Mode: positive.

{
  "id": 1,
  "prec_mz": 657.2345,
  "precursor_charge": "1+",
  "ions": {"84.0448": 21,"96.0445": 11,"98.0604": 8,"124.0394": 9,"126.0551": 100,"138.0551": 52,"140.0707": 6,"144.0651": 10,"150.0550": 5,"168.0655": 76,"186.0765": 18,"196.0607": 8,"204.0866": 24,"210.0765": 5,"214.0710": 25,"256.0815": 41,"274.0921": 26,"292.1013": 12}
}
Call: Peaks explained: 168.0655 C8H10NO3+, 138.0551 C7H8NO2+, 126.0551 C6H8NO2+. The ion is C25H41N2O18+. Likely class: Organooxygen compounds. Retention time: 1.4 min.

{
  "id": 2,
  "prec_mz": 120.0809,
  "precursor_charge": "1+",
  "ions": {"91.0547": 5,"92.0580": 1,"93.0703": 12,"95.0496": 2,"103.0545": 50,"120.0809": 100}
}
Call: Losses: H3N (ammonia) to 103.0545, CHN (hydrogen cyanide) to 93.0703. Phenylethanolamine, C8H11NO, [M+H-H2O]+, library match (level 2). SMILES C(N)C(O)c1ccccc1. Class: Organic nitrogen compounds / Organonitrogen compounds. Retention time: 1.5 min.

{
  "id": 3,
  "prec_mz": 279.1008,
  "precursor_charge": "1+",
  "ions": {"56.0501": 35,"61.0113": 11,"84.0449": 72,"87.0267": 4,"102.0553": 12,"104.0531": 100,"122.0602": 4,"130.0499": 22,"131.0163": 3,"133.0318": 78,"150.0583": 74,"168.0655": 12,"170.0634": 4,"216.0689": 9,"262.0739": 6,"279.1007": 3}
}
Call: Peaks explained: 150.0583 C5H12NO2S+, 133.0318 C5H9O2S+, 104.0531 C4H10NS+, 84.0449 C4H6NO+. C10H18N2O5S, seen as [M+H]+. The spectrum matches gamma-Glutamylmethionine, CSCCC(N=C(O)CCC(N)C(=O)O)C(=O)O (MSI level 2). A positional isomer or stereoisomer could give the same spectrum. Belongs to Organic acids and derivatives / Carboxylic acids and derivatives. Retention time: 1.5 min.

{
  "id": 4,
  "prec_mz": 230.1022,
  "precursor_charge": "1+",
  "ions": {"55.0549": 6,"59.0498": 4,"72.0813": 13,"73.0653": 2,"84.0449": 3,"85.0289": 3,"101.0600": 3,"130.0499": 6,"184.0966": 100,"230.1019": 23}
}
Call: Fragments: 184.0966 C9H14NO3+, 72.0813 C4H10N+, 55.0549 C4H7+. The ion is C10H16NO5+. Likely class: Carboxylic acids and derivatives. Retention time: 1.4 min.

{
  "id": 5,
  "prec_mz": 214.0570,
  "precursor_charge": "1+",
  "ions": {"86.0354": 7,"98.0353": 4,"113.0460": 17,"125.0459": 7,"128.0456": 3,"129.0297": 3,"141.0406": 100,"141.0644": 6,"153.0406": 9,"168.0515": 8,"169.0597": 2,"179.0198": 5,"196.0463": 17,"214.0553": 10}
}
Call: Main product ions: 196.0463 C6H6N5O3+, 141.0406 C4H5N4O2+. Likely formula C6H7N5O4 ([M+H]+, ion C6H8N5O4+). Retention time: 1.3 min.

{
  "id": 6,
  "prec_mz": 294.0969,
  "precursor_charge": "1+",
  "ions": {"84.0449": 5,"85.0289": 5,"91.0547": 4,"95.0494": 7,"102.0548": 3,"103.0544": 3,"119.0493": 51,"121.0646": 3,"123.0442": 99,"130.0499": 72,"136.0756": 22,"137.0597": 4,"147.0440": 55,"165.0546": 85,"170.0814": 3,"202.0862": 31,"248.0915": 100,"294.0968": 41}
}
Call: Peaks explained: 248.0915 C13H14NO4+, 123.0442 C7H7O2+. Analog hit: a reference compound | O=C(O)C1CCCN1C(Cc1ccc(O)cc1)C(=O)O | [M+H]+ | delta +13.9793 | +O -H2. That gives C14H15NO6 ([M+H]+). Suggests CH2 oxidized to a carbonyl. Treat the relationship as a lead only. Retention time: 1.7 min.

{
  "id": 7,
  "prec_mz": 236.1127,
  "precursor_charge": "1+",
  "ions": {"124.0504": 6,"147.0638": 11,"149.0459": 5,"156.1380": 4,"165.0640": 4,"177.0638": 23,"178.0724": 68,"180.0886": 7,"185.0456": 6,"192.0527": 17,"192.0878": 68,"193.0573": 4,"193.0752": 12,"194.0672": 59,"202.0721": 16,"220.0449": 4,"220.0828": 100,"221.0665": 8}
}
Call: The ion is C9H18NO6+. This ion alone may not settle the call. Retention time: 1.3 min.

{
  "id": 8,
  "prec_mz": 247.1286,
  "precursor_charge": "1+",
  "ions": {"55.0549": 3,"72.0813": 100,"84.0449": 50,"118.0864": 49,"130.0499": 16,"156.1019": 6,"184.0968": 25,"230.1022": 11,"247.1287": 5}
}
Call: Fragment formulas: 118.0864 C5H12NO2+, 84.0449 C4H6NO+, 72.0813 C4H10N+. The ion is C10H19N2O5+. Likely class: Carboxylic acids and derivatives. Retention time: 1.4 min.

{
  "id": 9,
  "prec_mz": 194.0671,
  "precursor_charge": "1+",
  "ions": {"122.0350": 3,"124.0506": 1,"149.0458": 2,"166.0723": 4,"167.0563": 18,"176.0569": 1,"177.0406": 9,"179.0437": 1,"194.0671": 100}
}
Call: Main product ions: 177.0406 C7H5N4O2+, 167.0563 C6H7N4O2+, 166.0723 C6H8N5O+. Likely formula C7H7N5O2 ([M+H]+, ion C7H8N5O2+). Likely class: Pteridines and derivatives. Retention time: 1.8 min.
Structure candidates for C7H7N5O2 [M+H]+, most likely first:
  6-(hydroxymethyl)-2-imino-1H-pteridin-4-ol, N=c1nc(O)c2nc(CO)cnc2[nH]1, p=0.43
  2-amino-3-methyl-5H-pteridine-4,6-dione, Cn1c(N)nc2ncc(=O)[nH]c2c1=O, p=0.08
  2-amino-7-methyl-3,5-dihydropteridine-4,6-dione, Cc1nc2[nH]c(=N)nc(O)c2[nH]c1=O, p=0.05
  2-amino-3-methyl-8H-pteridine-4,7-dione, Cn1c(N)nc2[nH]c(=O)cnc2c1=O, p=0.03
  not listed, p=0.41

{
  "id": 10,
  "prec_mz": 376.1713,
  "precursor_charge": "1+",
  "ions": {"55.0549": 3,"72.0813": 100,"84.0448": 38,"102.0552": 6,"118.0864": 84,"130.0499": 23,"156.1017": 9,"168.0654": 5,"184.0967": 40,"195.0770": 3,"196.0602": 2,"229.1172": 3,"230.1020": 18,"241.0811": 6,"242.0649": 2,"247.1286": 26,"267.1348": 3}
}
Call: Peaks explained: 184.0967 C9H14NO3+, 118.0864 C5H12NO2+, 84.0448 C4H6NO+, 72.0813 C4H10N+. Likely formula C15H25N3O8 ([M+H]+, ion C15H26N3O8+). Likely class: Carboxylic acids and derivatives. Retention time: 1.6 min.
Structure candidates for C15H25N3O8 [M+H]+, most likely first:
  CC(C)C(NC(=O)CCC(NC(=O)CCC(N)C(=O)O)C(=O)O)C(=O)O (in silico), p=0.19
  not listed, p=0.81

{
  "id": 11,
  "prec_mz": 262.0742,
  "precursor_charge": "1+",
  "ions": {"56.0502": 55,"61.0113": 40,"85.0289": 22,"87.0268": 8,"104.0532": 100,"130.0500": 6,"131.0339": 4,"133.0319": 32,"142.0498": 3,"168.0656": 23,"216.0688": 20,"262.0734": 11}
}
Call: Peaks explained: 133.0319 C5H9O2S+, 104.0532 C4H10NS+, 61.0113 C2H5S+, 56.0502 C3H6N+. The ion is C10H16NO5S+. Likely class: Carboxylic acids and derivatives. Retention time: 1.5 min.
Structure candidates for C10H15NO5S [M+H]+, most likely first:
  CSCCC(NC(=O)C1CCC(=O)O1)C(=O)O (in silico), p=0.05
  CSCCC(NC(=O)C1=COCCO1)C(=O)O, p=0.05
  CSCCC(NC(=O)CCC(=O)C=O)C(=O)O (in silico), p=0.04
  not listed, p=0.86

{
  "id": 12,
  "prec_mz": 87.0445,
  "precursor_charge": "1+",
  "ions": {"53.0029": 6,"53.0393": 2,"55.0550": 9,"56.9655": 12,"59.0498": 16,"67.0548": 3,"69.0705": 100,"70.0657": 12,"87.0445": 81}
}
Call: No annotation. Retention time: 1.6 min.

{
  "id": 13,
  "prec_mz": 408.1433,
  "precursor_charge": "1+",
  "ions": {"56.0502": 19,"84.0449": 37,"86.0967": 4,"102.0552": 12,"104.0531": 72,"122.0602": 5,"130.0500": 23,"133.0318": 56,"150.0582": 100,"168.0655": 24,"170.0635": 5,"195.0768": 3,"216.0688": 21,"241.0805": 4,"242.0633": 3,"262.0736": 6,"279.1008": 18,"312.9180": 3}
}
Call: Fragment formulas: 150.0582 C5H12NO2S+, 104.0531 C4H10NS+. Likely formula C15H25N3O8S ([M+H]+, ion C15H26N3O8S+). Likely class: Carboxylic acids and derivatives. Retention time: 1.7 min.
Structure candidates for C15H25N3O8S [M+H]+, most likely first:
  gamma-Glutamyl-gamma-glutamyl-methionine, CSCCC(NC(=O)CCC(NC(=O)CCC(N)C(=O)O)C(=O)O)C(=O)O, p=0.23
  CSCCC(NC(=O)CCC(N)C(=O)NC(CCC(=O)O)C(=O)O)C(=O)O (in silico), p=0.03
  not listed, p=0.74

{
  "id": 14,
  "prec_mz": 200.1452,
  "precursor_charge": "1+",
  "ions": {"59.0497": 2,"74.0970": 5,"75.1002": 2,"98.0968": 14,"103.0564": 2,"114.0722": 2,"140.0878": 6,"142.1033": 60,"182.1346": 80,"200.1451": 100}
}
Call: [M+H]+, C9H18BNO3, CC1CN2CC(C)OB(O1)OC(C)C2, Triisopropanolamine borate [level 2]. Retention time: 1.6 min.

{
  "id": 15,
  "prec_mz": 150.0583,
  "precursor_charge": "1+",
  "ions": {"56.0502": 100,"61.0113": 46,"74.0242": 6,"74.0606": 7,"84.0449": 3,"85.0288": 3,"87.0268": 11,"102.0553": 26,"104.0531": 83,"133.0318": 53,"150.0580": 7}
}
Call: The precursor loses H3N (ammonia) to 133.0318, CH2O2 (formic acid (or H2O + CO)) to 104.0531, CH4S (methanethiol) to 102.0553. C5H11NO2S, seen as [M+H]+. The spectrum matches Methionine, CSCCC(N)C(=O)O (MSI level 2). No standard was run, so an isomer is possible. Class: Carboxylic acids and derivatives. Retention time: 1.5 min.

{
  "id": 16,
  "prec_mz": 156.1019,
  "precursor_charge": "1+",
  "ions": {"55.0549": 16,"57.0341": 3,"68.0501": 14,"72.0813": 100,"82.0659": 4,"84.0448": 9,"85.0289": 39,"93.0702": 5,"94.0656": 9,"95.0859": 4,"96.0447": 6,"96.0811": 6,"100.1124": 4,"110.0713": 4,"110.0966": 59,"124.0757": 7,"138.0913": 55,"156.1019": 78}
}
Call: Peaks explained: 138.0913 C8H12NO+, 110.0966 C7H12N+, 85.0289 C4H5O2+, 72.0813 C4H10N+. The ion is C8H14NO2+. Retention time: 1.4 min.

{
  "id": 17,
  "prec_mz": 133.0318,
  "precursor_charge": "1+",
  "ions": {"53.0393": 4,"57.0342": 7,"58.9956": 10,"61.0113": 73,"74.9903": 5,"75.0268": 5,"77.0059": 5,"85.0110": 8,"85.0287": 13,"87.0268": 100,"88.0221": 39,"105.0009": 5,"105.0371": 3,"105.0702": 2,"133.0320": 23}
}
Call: Fragments: 87.0268 C4H7S+, 85.0287 C4H5O2+, 85.0110 C4H5S+, 61.0113 C2H5S+, 58.9956 C2H3S+, 57.0342 C3H5O+. Likely formula C5H8O2S ([M+H]+, ion C5H9O2S+). Retention time: 1.7 min.
Structure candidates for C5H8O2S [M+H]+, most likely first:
  3-methylsulfanyloxolan-2-one, CSC1CCOC1=O, p=0.42
  not listed, p=0.58

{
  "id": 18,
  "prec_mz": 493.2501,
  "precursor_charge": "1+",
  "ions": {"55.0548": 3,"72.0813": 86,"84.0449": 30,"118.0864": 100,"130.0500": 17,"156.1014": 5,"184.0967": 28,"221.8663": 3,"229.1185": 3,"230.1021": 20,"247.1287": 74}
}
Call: The ion is C20H37N4O10+. Likely class: Carboxylic acids and derivatives. Retention time: 1.5 min.

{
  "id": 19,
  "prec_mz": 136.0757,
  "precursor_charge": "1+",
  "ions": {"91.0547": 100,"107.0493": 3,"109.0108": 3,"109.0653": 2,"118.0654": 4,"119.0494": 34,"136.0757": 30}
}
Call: Fragments: 119.0494 C8H7O+, 91.0547 C7H7+. The ion is C8H10NO+. Possibly formed in the source. Retention time: 1.8 min.

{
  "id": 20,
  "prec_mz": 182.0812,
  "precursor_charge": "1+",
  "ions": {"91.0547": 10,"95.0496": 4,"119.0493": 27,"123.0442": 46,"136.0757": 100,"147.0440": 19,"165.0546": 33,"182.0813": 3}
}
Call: Losses: H3N (ammonia) to 165.0546, CH2O2 (formic acid (or H2O + CO)) to 136.0757. Marker ions: 136.0757 tyrosine immonium, 91.0547 benzyl/tropylium. Level 2: Tyrosine | C9H11NO3 | [M+H]+ | NC(Cc1ccc(O)cc1)C(=O)O. Belongs to Carboxylic acids and derivatives. Retention time: 1.8 min.

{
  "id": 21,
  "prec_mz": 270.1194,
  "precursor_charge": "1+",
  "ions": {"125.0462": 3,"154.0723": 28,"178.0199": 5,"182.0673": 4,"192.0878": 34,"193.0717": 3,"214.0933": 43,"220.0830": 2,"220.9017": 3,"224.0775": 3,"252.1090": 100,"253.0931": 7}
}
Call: Peaks explained: 253.0931 C10H13N4O4+, 252.1090 C10H14N5O3+, 214.0933 C7H12N5O3+, 192.0878 C8H10N5O+, 154.0723 C5H8N5O+. Likely formula C10H15N5O4 ([M+H]+, ion C10H16N5O4+). Retention time: 1.8 min.

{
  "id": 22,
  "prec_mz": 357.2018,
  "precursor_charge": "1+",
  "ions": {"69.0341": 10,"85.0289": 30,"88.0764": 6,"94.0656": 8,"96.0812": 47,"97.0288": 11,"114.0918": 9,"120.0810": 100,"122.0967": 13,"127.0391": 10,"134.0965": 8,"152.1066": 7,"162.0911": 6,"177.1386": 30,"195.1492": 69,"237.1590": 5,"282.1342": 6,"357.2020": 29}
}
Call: Main product ions: 195.1492 C11H19N2O+, 177.1386 C11H17N2+, 120.0810 C8H10N+, 96.0812 C6H10N+. Ion formula probably C17H29N2O6+. Retention time: 1.4 min.

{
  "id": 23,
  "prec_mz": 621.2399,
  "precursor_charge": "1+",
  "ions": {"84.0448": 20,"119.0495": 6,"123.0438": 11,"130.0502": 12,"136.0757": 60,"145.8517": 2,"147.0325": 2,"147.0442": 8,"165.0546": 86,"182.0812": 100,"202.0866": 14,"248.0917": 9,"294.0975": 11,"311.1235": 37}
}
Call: Peaks explained: 182.0812 C9H12NO3+, 165.0546 C9H9O3+, 136.0757 C8H10NO+. The ion is C28H37N4O12+. Likely class: Carboxylic acids and derivatives. Retention time: 1.7 min.
Structure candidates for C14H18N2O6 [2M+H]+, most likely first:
  Glutamyltyrosine, NC(CCC(=O)NC(Cc1ccc(O)cc1)C(=O)O)C(=O)O, p=0.30
  not listed, p=0.70

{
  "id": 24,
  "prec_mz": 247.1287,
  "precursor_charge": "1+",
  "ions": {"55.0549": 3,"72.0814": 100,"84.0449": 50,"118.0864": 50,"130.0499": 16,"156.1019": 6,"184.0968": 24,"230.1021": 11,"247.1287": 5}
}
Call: Peaks explained: 84.0449 C4H6NO+, 72.0814 C4H10N+. The ion is C10H19N2O5+. Likely class: Carboxylic acids and derivatives. Retention time: 1.8 min.

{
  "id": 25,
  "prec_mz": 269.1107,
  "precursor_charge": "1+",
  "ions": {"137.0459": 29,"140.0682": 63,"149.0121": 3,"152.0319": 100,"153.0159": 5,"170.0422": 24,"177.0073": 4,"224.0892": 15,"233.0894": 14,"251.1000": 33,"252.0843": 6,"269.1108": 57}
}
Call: Fragments: 251.1000 C10H16N2NaO4+, 152.0319 C5H7NNaO3+, 140.0682 C5H11NNaO2+. Likely formula C10H18N2O5 ([M+Na]+, ion C10H18N2NaO5+). Likely class: Carboxylic acids and derivatives. Retention time: 1.6 min.
Structure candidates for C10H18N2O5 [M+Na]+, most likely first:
  gamma-glutamylvaline, CC(C)C(NC(=O)CCC(N)C(=O)O)C(=O)O, p=0.09
  CC(C)C(N)C(=O)OC(=O)CCC(N)C(=O)O, p=0.07
  not listed, p=0.84

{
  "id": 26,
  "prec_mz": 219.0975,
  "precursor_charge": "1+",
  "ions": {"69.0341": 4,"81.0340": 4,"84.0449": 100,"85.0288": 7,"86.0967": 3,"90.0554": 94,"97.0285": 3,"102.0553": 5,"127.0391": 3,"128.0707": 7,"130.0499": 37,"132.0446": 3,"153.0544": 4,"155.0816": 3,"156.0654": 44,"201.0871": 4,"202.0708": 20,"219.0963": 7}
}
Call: Peaks explained: 90.0554 C3H8NO2+, 84.0449 C4H6NO+. Likely formula C8H14N2O5 ([M+H]+, ion C8H15N2O5+). Likely class: Carboxylic acids and derivatives. Retention time: 1.3 min.
Structure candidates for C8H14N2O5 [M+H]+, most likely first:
  CC(NC(=O)CCC(N)C(=O)O)C(=O)O, p=0.33
  not listed, p=0.67

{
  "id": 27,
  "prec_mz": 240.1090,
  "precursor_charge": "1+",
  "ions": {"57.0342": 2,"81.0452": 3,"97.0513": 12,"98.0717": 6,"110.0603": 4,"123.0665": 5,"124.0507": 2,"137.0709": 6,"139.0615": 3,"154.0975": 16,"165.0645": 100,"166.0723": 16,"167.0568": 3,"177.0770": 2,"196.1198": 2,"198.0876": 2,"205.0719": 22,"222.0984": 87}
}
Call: Fragments: 222.0984 C9H12N5O2+, 205.0719 C9H9N4O2+. Likely formula C9H13N5O3 ([M+H]+, ion C9H14N5O3+). Retention time: 1.3 min.
Structure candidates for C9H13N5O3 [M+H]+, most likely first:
  6-Lactoyltetrahydropterin, CC(O)C(=O)C1CNc2[nH]c(N)nc(=O)c2N1, p=0.24
  not listed, p=0.76

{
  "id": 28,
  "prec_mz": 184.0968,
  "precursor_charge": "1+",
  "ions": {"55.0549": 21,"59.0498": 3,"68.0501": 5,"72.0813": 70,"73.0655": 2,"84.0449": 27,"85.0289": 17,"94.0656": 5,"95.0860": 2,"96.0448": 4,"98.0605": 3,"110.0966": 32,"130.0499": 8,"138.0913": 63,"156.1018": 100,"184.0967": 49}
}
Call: Main product ions: 156.1018 C8H14NO2+, 72.0813 C4H10N+. The ion is C9H14NO3+. Likely class: Carboxylic acids and derivatives. Possibly formed in the source. Retention time: 1.4 min.

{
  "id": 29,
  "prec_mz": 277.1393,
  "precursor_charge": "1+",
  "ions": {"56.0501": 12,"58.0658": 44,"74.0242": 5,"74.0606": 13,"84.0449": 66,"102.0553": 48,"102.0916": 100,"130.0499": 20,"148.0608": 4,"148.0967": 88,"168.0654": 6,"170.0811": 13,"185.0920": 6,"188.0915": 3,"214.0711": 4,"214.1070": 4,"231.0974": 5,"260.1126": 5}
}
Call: Main product ions: 148.0967 C6H14NO3+, 130.0499 C5H8NO3+, 102.0916 C5H12NO+, 102.0553 C4H8NO2+, 84.0449 C4H6NO+, 56.0501 C3H6N+. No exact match. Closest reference: gamma-Glutamylleucine, CC(C)CC(N=C(O)CCC(N)C(=O)O)C(=O)O ([M+H]+ 261.1445), shifted by +15.9949 (+O). Formula C11H20N2O6, [M+H]+. The formula is firmer than the structure. Retention time: 1.4 min.

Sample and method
Species: Synechococcus elongatus
MS platform: Q Exactive HF
Preparation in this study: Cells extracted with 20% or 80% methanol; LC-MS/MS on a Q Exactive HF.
Run details: strain: PCC 7942; extract: 20% methanol; genotype: wild type
Title: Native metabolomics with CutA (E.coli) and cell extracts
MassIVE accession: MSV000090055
